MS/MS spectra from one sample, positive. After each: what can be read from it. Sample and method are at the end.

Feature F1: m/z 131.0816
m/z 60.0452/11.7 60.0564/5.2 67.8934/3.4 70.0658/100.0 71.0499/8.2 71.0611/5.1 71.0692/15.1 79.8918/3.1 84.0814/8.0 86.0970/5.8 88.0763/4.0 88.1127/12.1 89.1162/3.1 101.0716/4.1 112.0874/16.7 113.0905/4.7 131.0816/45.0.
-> Ion formula C5H11N2O2+; adduct and structure open. tR 19.7 min. CE 35.
Chance of each structure for C5H10N2O2 [M+H]+: 4-(hydroxymethyl)-5-methylimidazolidin-2-one, CC1NC(=O)NC1CO: 0.12; none of these: 0.88
Assigned peaks: 60.0452 = C2H6NO+ (C3H5NO lost); 70.0658 = C4H8N+ (CH3NO2 lost); 71.0499 = C4H7O+ (CH4N2O lost); 71.0611 = C3H7N2+ (C2H4O2 lost); 101.0716 = C4H9N2O+ (CH2O lost); 131.0816 = precursor

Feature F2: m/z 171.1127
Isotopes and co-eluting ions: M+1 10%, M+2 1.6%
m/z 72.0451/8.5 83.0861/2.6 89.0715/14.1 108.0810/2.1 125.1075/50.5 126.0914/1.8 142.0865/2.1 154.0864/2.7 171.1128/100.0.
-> Ion formula C8H15N2O2+; adduct and structure open. tR 20.0 min. CE 35.
Assigned peaks: 72.0451 = C3H6NO+ (C5H9NO lost); 83.0861 = C6H11+ (C2H4N2O2 lost); 89.0715 = C3H9N2O+ (C5H6O lost); 108.0810 = C7H10N+ (CH5NO2 lost); 125.1075 = C7H13N2+ (CH2O2 lost); 142.0865 = C7H12NO2+ (CH3N lost); 154.0864 = C8H12NO2+ (NH3 lost); 171.1128 = precursor

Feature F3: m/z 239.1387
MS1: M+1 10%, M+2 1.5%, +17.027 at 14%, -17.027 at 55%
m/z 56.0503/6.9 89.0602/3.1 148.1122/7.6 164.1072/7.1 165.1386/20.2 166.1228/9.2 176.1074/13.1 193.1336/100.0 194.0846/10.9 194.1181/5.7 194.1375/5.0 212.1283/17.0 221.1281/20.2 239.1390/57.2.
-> Ion formula C12H19N2O3+; adduct and structure open. Class: Carboxylic acids and derivatives. tR 19.7 min. CE 35.
Assigned peaks: 56.0503 = C3H6N+; 148.1122 = C10H14N+ (C2H5NO3 lost); 164.1072 = C10H14NO+ (C2H5NO2 lost); 165.1386 = C10H17N2+ (C2H2O3 lost); 166.1228 = C10H16NO+ (C2H3NO2 lost); 176.1074 = C11H14NO+ (CH5NO2 lost); 193.1336 = C11H17N2O+ (CH2O2 lost); 194.1181 = C11H16NO2+ (CH3NO lost); 212.1283 = C11H18NO3+ (HCN lost); 221.1281 = C12H17N2O2+ (H2O lost); 239.1390 = precursor

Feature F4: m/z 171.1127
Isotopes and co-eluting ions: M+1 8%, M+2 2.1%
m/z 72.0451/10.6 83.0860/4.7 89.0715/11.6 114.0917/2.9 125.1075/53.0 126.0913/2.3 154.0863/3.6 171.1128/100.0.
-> Ion formula C8H15N2O2+; adduct and structure open. tR 19.8 min. CE 35.
Assigned peaks: 72.0451 = C3H6NO+ (C5H9NO lost); 83.0860 = C6H11+ (C2H4N2O2 lost); 89.0715 = C3H9N2O+ (C5H6O lost); 114.0917 = C6H12NO+ (C2H3NO lost); 125.1075 = C7H13N2+ (CH2O2 lost); 126.0913 = C7H12NO+ (CH3NO lost); 154.0863 = C8H12NO2+ (NH3 lost); 171.1128 = precursor

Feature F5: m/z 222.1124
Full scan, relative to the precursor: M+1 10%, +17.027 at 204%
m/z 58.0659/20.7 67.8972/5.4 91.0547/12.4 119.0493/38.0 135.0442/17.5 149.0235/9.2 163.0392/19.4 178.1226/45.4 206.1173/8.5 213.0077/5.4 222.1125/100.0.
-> Ion formula C12H16NO3+; adduct and structure open. tR 19.9 min. CE 35.
Chance of each structure for C12H16NO3 [M]+: C[N+](C)(C)CC(=O)c1ccc(C(=O)O)cc1 (in silico): 0.09; C[N+](C)(C)C(C(=O)O)C(=O)c1ccccc1 (in silico): 0.07; none of these: 0.84
Assigned peaks: 58.0659 = C3H8N+; 91.0547 = C7H7+; 119.0493 = C8H7O+; 135.0442 = C8H7O2+ (C4H9NO lost); 149.0235 = C8H5O3+ (C4H11N lost); 163.0392 = C9H7O3+ (C3H9N lost); 178.1226 = C11H16NO+ (CO2 lost); 222.1125 = precursor

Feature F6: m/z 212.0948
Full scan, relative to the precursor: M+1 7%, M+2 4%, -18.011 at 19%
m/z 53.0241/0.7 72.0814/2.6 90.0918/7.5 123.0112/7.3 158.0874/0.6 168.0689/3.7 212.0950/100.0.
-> Ion formula C7H18NO4S+; adduct and structure open. Class: Organic sulfonic acids and derivatives. tR 20.0 min. CE 35.
Assigned peaks: 72.0814 = C4H10N+; 90.0918 = C4H12NO+; 123.0112 = C3H7O3S+ (C4H11NO lost); 168.0689 = C5H14NO3S+ (C2H4O lost); 212.0950 = precursor

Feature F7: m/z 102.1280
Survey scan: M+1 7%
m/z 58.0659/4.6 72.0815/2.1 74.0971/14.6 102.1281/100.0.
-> C6H16N+; most likely C6H15N as [M+H]+. No structure assigned. Class: Organonitrogen compounds. tR 19.9 min. CE 35.
Chance of each structure for C6H15N [M+H]+: Triethylamine, CCN(CC)CC: 0.45; none of these: 0.55
Assigned peaks: 58.0659 = C3H8N+ (C3H8 lost); 72.0815 = C4H10N+ (C2H6 lost); 74.0971 = C4H12N+ (C2H4 lost); 102.1281 = precursor

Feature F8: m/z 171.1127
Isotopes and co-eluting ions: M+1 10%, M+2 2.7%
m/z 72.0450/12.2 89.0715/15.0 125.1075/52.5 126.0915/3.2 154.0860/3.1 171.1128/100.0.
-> Ion formula C8H15N2O2+; adduct and structure open. tR 19.7 min. CE 35.
Assigned peaks: 72.0450 = C3H6NO+ (C5H9NO lost); 89.0715 = C3H9N2O+ (C5H6O lost); 125.1075 = C7H13N2+ (CH2O2 lost); 126.0915 = C7H12NO+ (CH3NO lost); 154.0860 = C8H12NO2+ (NH3 lost); 171.1128 = precursor

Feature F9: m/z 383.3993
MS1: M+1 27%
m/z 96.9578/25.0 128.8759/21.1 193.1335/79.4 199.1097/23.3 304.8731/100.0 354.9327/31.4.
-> Not annotated. tR 20.0 min. CE 35.

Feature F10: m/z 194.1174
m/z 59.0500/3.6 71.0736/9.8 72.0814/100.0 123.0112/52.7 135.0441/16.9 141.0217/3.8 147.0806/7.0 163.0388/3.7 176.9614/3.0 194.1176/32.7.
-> Ion formula C11H16NO2+; adduct and structure open. tR 19.8 min. CE 35.
Assigned peaks: 72.0814 = C4H10N+; 135.0441 = C8H7O2+ (C3H9N lost); 147.0806 = C10H11O+ (CH5NO lost); 194.1176 = precursor

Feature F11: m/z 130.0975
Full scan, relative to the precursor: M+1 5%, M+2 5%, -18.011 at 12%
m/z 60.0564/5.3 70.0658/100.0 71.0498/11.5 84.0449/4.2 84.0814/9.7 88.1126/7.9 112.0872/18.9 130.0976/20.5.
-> C5H12N3O+; most likely C5H11N3O as [M+H]+. No structure assigned. tR 20.0 min. CE 35.
Chance of each structure for C5H11N3O [M+H]+: 4-guanidinobutanal, N=C(N)NCCCC=O: 0.21; 2-hydroxypyrrolidine-1-carboximidamide, N=C(N)N1CCCC1O: 0.15; none of these: 0.64
Assigned peaks: 70.0658 = C4H8N+ (CH4N2O lost); 71.0498 = C4H7O+ (CH5N3 lost); 84.0449 = C4H6NO+ (CH6N2 lost); 112.0872 = C5H10N3+ (H2O lost); 130.0976 = precursor

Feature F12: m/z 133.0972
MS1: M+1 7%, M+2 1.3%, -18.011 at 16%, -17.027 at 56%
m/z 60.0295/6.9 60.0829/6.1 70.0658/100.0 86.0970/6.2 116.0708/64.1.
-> C5H13N2O2+; most likely C5H12N2O2 as [M+H]+. No structure assigned. tR 19.7 min. CE 35.
Assigned peaks: 70.0658 = C4H8N+ (CH5NO2 lost); 116.0708 = C5H10NO2+ (NH3 lost)

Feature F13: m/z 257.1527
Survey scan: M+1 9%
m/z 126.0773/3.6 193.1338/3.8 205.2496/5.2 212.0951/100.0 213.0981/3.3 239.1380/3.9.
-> No confident match or formula. tR 19.8 min. CE 35.

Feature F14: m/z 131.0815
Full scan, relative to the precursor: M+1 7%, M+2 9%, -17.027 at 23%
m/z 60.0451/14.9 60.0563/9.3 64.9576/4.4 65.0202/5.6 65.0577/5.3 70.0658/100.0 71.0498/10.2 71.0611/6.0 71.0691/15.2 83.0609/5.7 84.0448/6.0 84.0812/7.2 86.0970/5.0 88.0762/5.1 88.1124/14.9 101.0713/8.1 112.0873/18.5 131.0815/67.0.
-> Ion formula C5H11N2O2+; adduct and structure open. tR 20.0 min. CE 35.
Chance of each structure for C5H10N2O2 [M+H]+: 4-(hydroxymethyl)-5-methylimidazolidin-2-one, CC1NC(=O)NC1CO: 0.11; none of these: 0.89
Assigned peaks: 60.0451 = C2H6NO+ (C3H5NO lost); 70.0658 = C4H8N+ (CH3NO2 lost); 71.0498 = C4H7O+ (CH4N2O lost); 71.0611 = C3H7N2+ (C2H4O2 lost); 83.0609 = C4H7N2+ (CH4O2 lost); 84.0448 = C4H6NO+ (CH5NO lost); 88.0762 = C4H10NO+ (HNCO lost); 101.0713 = C4H9N2O+ (CH2O lost); 131.0815 = precursor

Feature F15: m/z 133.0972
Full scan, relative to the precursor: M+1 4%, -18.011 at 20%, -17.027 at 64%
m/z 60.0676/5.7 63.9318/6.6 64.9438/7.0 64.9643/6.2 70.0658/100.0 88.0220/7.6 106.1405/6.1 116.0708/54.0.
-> C5H13N2O2+; most likely C5H12N2O2 as [M+H]+. No structure assigned. Class: Carboxylic acids and derivatives. tR 19.9 min. CE 35.
Chance of each structure for C5H12N2O2 [M+H]+: Ornithine, NCCCC(N)C(=O)O: 0.21; none of these: 0.79
Assigned peaks: 70.0658 = C4H8N+ (CH5NO2 lost); 116.0708 = C5H10NO2+ (NH3 lost)

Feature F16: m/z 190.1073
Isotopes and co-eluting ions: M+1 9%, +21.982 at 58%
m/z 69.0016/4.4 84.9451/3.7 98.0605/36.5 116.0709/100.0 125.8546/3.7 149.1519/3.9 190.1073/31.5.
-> Ion formula C8H16NO4+; adduct and structure open. tR 19.9 min. CE 35.
Assigned peaks: 98.0605 = C5H8NO+ (C3H8O3 lost); 116.0709 = C5H10NO2+ (C3H6O2 lost); 190.1073 = precursor

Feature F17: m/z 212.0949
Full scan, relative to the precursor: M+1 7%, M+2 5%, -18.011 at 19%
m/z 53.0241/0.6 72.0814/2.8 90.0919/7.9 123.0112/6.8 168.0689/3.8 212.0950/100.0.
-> Ion formula C7H18NO4S+; adduct and structure open. Class: Organic sulfonic acids and derivatives. tR 19.8 min. CE 35.
Assigned peaks: 72.0814 = C4H10N+; 90.0919 = C4H12NO+; 123.0112 = C3H7O3S+ (C4H11NO lost); 168.0689 = C5H14NO3S+ (C2H4O lost); 212.0950 = precursor

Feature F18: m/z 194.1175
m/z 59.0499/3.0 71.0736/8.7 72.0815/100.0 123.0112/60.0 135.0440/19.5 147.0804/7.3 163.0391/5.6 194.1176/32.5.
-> Ion formula C11H16NO2+; adduct and structure open. tR 19.9 min. CE 35.
Assigned peaks: 72.0815 = C4H10N+; 135.0440 = C8H7O2+ (C3H9N lost); 147.0804 = C10H11O+ (CH5NO lost); 194.1176 = precursor

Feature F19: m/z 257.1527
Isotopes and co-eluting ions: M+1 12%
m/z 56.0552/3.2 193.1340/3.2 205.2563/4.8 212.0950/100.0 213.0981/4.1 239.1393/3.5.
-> Unknown. tR 19.9 min. CE 35.

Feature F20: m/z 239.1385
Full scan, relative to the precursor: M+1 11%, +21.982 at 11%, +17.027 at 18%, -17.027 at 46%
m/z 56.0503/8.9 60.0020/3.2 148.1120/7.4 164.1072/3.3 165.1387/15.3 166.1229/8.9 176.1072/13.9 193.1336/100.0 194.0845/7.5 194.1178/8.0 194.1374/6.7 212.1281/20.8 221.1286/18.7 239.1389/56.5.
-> Ion formula C12H19N2O3+; adduct and structure open. Class: Carboxylic acids and derivatives. tR 19.9 min. CE 35.
Assigned peaks: 56.0503 = C3H6N+; 148.1120 = C10H14N+ (C2H5NO3 lost); 165.1387 = C10H17N2+ (C2H2O3 lost); 166.1229 = C10H16NO+ (C2H3NO2 lost); 176.1072 = C11H14NO+ (CH5NO2 lost); 193.1336 = C11H17N2O+ (CH2O2 lost); 194.1178 = C11H16NO2+ (CH3NO lost); 212.1281 = C11H18NO3+ (HCN lost); 221.1286 = C12H17N2O2+ (H2O lost); 239.1389 = precursor

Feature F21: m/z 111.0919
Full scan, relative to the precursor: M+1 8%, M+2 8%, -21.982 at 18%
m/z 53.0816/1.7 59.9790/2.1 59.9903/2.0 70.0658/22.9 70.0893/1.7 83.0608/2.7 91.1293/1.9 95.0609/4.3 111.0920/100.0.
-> Ion formula C6H11N2+; adduct and structure open. tR 19.7 min. CE 35.
Assigned peaks: 70.0658 = C4H8N+ (C2H3N lost); 83.0608 = C4H7N2+ (C2H4 lost); 95.0609 = C5H7N2+ (CH4 lost); 111.0920 = precursor

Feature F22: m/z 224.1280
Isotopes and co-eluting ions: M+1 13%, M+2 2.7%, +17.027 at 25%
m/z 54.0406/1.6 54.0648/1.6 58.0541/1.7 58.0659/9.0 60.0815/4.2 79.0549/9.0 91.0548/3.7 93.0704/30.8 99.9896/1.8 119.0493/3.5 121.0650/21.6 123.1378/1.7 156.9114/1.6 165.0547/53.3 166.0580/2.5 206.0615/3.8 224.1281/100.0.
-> Ion formula C12H18NO3+; adduct and structure open. tR 20.0 min. CE 35.
Chance of each structure for C12H18NO3 [M]+: tyrosine betaine, C[N+](C)(C)C(Cc1ccc(O)cc1)C(=O)O: 0.10; C[N+](C)(C)CC(OC(=O)O)c1ccccc1 (in silico): 0.05; none of these: 0.85
Assigned peaks: 58.0659 = C3H8N+; 60.0815 = C3H10N+; 79.0549 = C6H7+; 91.0548 = C7H7+; 93.0704 = C7H9+; 119.0493 = C8H7O+; 121.0650 = C8H9O+; 165.0547 = C9H9O3+ (C3H9N lost); 224.1281 = precursor

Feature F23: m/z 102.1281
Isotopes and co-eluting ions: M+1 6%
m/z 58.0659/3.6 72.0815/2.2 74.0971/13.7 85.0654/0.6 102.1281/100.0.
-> C6H16N+; most likely C6H15N as [M+H]+. No structure assigned. Class: Organonitrogen compounds. tR 19.7 min. CE 35.
Chance of each structure for C6H15N [M+H]+: Triethylamine, CCN(CC)CC: 0.45; none of these: 0.55
Assigned peaks: 58.0659 = C3H8N+ (C3H8 lost); 72.0815 = C4H10N+ (C2H6 lost); 74.0971 = C4H12N+ (C2H4 lost); 102.1281 = precursor

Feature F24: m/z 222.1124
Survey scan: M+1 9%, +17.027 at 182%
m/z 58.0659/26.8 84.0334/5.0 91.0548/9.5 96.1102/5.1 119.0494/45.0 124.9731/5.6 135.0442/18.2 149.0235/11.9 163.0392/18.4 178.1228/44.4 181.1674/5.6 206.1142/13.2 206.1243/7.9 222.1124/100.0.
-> Ion formula C12H16NO3+; adduct and structure open. tR 19.8 min. CE 35.
Chance of each structure for C12H16NO3 [M]+: C[N+](C)(C)CC(=O)c1ccc(C(=O)O)cc1 (in silico): 0.09; C[N+](C)(C)C(C(=O)O)C(=O)c1ccccc1 (in silico): 0.07; none of these: 0.84
Assigned peaks: 58.0659 = C3H8N+; 91.0548 = C7H7+; 119.0494 = C8H7O+; 135.0442 = C8H7O2+ (C4H9NO lost); 149.0235 = C8H5O3+ (C4H11N lost); 163.0392 = C9H7O3+ (C3H9N lost); 178.1228 = C11H16NO+ (CO2 lost); 222.1124 = precursor

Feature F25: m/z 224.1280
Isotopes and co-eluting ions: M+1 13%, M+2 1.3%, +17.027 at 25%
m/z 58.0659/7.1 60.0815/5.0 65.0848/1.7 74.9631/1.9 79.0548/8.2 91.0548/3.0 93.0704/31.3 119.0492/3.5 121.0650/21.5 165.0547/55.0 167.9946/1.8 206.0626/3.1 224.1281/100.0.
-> Ion formula C12H18NO3+; adduct and structure open. tR 19.8 min. CE 35.
Assigned peaks: 58.0659 = C3H8N+; 60.0815 = C3H10N+; 79.0548 = C6H7+; 91.0548 = C7H7+; 93.0704 = C7H9+; 119.0492 = C8H7O+; 121.0650 = C8H9O+; 165.0547 = C9H9O3+ (C3H9N lost); 224.1281 = precursor

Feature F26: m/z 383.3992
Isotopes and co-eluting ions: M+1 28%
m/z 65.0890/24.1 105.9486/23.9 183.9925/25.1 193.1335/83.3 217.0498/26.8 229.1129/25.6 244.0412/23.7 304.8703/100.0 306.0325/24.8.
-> Not annotated. tR 19.8 min. CE 35.

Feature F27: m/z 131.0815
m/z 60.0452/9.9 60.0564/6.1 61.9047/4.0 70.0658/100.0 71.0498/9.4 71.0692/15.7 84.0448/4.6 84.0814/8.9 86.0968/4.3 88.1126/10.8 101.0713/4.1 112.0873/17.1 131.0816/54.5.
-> Ion formula C5H11N2O2+; adduct and structure open. tR 19.8 min. CE 35.
Chance of each structure for C5H10N2O2 [M+H]+: 4-(hydroxymethyl)-5-methylimidazolidin-2-one, CC1NC(=O)NC1CO: 0.12; none of these: 0.88
Assigned peaks: 60.0452 = C2H6NO+ (C3H5NO lost); 70.0658 = C4H8N+ (CH3NO2 lost); 71.0498 = C4H7O+ (CH4N2O lost); 84.0448 = C4H6NO+ (CH5NO lost); 101.0713 = C4H9N2O+ (CH2O lost); 131.0816 = precursor

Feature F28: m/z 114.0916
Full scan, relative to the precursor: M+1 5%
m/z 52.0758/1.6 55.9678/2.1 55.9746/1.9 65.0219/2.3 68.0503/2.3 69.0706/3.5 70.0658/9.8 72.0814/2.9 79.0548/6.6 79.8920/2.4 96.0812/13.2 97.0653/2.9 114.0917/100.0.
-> Ion formula C6H12NO+; adduct and structure open. tR 19.7 min. CE 35.
Assigned peaks: 68.0503 = C4H6N+ (C2H6O lost); 69.0706 = C5H9+ (CH3NO lost); 70.0658 = C4H8N+ (C2H4O lost); 72.0814 = C4H10N+ (C2H2O lost); 79.0548 = C6H7+ (H2O + NH3 lost); 96.0812 = C6H10N+ (H2O lost); 97.0653 = C6H9O+ (NH3 lost); 114.0917 = precursor

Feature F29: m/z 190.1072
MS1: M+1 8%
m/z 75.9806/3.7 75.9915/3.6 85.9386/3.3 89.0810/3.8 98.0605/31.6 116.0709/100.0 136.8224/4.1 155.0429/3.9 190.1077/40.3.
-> Ion formula C8H16NO4+; adduct and structure open. tR 19.7 min. CE 35.
Assigned peaks: 98.0605 = C5H8NO+ (C3H8O3 lost); 116.0709 = C5H10NO2+ (C3H6O2 lost); 190.1077 = precursor

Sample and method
Sample origin: Bacteroides thetaiotaomicron
Instrument: Thermo Q-Exactive HF
Sample metadata: treatment: 13C-labelled inulin tracer; strain: ATCC 29148; material: microbial cells; time: 24 h; method: HILIC-HRMS
Dataset: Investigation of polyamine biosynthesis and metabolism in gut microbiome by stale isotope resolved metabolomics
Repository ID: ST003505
